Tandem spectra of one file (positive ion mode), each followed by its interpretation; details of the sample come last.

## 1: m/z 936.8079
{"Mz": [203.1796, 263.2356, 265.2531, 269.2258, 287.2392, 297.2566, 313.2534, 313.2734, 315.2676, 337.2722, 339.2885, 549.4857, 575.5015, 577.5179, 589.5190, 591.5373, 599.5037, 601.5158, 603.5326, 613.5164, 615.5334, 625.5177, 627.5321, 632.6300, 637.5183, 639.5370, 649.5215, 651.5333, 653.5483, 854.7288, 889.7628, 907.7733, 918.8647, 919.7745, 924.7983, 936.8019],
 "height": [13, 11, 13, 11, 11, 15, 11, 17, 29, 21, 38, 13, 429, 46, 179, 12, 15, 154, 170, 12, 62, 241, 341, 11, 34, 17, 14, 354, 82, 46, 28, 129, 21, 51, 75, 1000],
 "label": ["", "", "", "", "", "", "", "C19H37O3+", "C22H35O+", "C21H37O3+", "C21H39O3+", "", "C37H67O4+", "C37H69O4+", "C38H69O4+", "", "", "C39H69O4+", "C39H71O4+", "", "C40H71O4+", "C41H69O4+", "C41H71O4+", "", "C42H69O4+", "", "", "C43H71O4+", "C43H73O4+", "C54H96NO6+", "C59H101O5+", "C59H103O6+", "", "C60H103O6+", "", "C60H106NO6+ (precursor)"]}
What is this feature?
Ion C60H106NO6+, likely [M+NH4]+ of C60H102O6; structure open. Class: Glycerolipids. Estimated probability 0.95. RT 10.4 min.

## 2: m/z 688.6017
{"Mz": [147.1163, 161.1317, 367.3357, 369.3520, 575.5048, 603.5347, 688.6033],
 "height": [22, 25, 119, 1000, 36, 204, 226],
 "label": ["", "", "C27H43+", "C27H45+", "", "C42H69NO+•", "C47H78NO2+ (precursor)"]}
What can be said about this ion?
Ion formula C47H78NO2+; adduct and structure open. Class: Steroids and steroid derivatives. Estimated probability 1.00. RT 10.5 min.

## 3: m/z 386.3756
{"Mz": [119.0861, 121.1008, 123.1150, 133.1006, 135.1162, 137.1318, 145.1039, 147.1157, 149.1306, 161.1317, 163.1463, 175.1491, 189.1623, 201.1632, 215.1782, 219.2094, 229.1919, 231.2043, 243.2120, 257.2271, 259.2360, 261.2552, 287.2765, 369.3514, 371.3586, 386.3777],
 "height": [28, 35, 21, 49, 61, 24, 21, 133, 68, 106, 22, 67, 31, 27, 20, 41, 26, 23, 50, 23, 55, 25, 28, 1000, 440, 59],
 "label": ["", "", "", "C10H13+", "C10H15+", "", "", "C11H15+", "", "C12H17+", "", "C13H19+", "", "", "", "C16H27+", "", "", "C18H27+", "", "", "", "", "C27H45+", "", "C27H48N+ (precursor)"]}
Identity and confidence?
Ion formula C27H48N+; adduct and structure open. Class: Steroids and steroid derivatives. Estimated probability 1.00. RT 10.6 min.

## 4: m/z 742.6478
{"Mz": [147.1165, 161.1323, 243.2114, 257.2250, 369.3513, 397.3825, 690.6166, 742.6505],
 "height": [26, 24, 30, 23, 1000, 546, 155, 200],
 "label": ["", "", "", "", "C27H45+", "C29H49+", "C47H80NO2+", "C51H84NO2+ (precursor)"]}
Identity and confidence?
[M+NH4]+ of CE 24:6, C51H80O2 (rule-based lipid annotation). The chain is known only by its carbons and double bonds. RT 10.8 min.

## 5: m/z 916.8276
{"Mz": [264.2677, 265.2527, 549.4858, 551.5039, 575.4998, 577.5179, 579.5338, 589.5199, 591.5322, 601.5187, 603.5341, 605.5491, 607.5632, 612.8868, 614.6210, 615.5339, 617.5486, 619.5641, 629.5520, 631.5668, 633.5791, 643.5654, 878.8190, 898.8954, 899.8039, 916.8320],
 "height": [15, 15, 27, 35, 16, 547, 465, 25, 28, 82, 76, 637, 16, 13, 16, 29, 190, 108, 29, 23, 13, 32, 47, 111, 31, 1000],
 "label": ["", "", "C35H65O4+", "C35H67O4+", "", "C37H69O4+", "C37H71O4+", "", "C38H71O4+", "C39H69O4+", "C39H71O4+", "C39H73O4+", "", "", "", "C40H71O4+", "C40H73O4+", "C40H75O4+", "C41H73O4+", "", "", "C42H75O4+", "C55H108NO6+", "", "C58H107O6+", "C58H110NO6+ (precursor)"]}
Which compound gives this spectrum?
Ion C58H110NO6+, likely [M+NH4]+ of C58H106O6; structure open. Class: Glycerolipids. Estimated probability 0.97. RT 10.9 min.

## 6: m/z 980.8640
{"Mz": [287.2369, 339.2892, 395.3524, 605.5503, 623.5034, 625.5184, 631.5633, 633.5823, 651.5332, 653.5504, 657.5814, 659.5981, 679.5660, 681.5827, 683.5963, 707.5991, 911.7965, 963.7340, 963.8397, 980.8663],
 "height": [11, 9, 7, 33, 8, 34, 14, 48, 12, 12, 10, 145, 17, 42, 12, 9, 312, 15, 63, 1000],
 "label": ["", "", "", "C39H73O4+", "", "C41H69O4+", "C41H75O4+", "C41H77O4+", "", "", "", "C43H79O4+", "C45H75O4+", "C45H77O4+", "", "", "C58H105NO6+•", "", "C63H111O6+", "C63H114NO6+ (precursor)"]}
Identity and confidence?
Ion formula C63H114NO6+; adduct and structure open. Class: Glycerolipids. Estimated probability 1.00. RT 10.9 min.

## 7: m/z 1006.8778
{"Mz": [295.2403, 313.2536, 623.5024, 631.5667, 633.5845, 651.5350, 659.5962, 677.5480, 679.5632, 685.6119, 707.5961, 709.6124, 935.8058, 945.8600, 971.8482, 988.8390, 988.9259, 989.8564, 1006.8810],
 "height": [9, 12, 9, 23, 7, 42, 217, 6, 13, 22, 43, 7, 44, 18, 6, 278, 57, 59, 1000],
 "label": ["", "C22H33O+", "", "C41H75O4+", "", "C43H71O4+", "C43H79O4+", "", "C45H75O4+", "C45H81O4+", "C47H79O4+", "", "C61H107O6+", "C64H113O4+", "", "C65H112O6+•", "", "C65H113O6+", "C65H116NO6+ (precursor)"]}
Which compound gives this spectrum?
Lipid: TG 62:7 (C65H112O6, [M+NH4]+). Sum composition; the individual chains are not resolved. RT 10.9 min.

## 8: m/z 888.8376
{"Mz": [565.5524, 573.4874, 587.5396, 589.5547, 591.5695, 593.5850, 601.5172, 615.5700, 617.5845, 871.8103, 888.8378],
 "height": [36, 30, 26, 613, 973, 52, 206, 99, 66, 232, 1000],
 "label": ["", "", "", "C39H73O3+", "C39H75O3+", "C39H77O3+", "", "C41H75O3+", "C41H77O3+", "C57H107O5+", "C57H110NO5+ (precursor)"]}
Annotation?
Ion formula C57H110NO5+; adduct and structure open. Class: Glycerolipids. Estimated probability 0.99. RT 11.1 min.

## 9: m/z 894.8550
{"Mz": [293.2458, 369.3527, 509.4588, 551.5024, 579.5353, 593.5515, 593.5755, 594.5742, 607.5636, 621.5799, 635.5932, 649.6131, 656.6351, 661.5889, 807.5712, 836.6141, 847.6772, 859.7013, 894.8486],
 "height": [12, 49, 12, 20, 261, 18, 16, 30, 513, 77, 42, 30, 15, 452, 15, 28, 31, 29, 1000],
 "label": ["", "C27H45+", "", "", "C37H71O4+", "", "", "", "C39H75O4+", "C40H77O4+", "C41H79O4+", "C42H81O4+", "", "", "", "", "", "", "C56H112NO6+ (precursor)"]}
Best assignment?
Ion C56H112NO6+, likely [M+NH4]+ of C56H108O6; structure open. Class: Glycerolipids. Estimated probability 0.96. RT 11.2 min.

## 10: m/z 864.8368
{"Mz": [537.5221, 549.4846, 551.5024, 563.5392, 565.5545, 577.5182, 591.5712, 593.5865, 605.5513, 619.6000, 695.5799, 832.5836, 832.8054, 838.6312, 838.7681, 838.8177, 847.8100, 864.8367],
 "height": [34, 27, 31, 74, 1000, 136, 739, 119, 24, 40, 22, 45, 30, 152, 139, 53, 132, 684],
 "label": ["", "", "", "C37H71O3+", "C37H73O3+", "", "C39H75O3+", "C39H77O3+", "", "", "", "", "", "", "", "C53H108NO5+", "C55H107O5+", "C55H110NO5+ (precursor)"]}
What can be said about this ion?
Ion formula C55H110NO5+; adduct and structure open. Class: Glycerolipids. Estimated probability 0.99. RT 11.3 min.

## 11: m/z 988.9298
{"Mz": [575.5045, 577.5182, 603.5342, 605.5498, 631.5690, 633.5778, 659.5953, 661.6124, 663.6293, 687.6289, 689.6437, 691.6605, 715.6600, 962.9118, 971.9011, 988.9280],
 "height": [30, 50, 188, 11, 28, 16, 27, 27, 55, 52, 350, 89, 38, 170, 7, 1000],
 "label": ["C37H67O4+", "C37H69O4+", "C39H71O4+", "", "C41H75O4+", "C41H77O4+", "C43H79O4+", "C43H81O4+", "C43H83O4+", "C45H83O4+", "C45H85O4+", "C45H87O4+", "C47H87O4+", "C61H120NO6+", "", "C63H122NO6+ (precursor)"]}
Identity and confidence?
Ion formula C63H122NO6+; adduct and structure open. Class: Glycerolipids. Estimated probability 1.00. RT 11.7 min.

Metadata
Source: Mus musculus
Preparation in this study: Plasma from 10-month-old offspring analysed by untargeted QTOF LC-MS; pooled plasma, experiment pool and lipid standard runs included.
Run details: treatment: maternal Western diet plus BPA; material: plasma; time: 10 months
Data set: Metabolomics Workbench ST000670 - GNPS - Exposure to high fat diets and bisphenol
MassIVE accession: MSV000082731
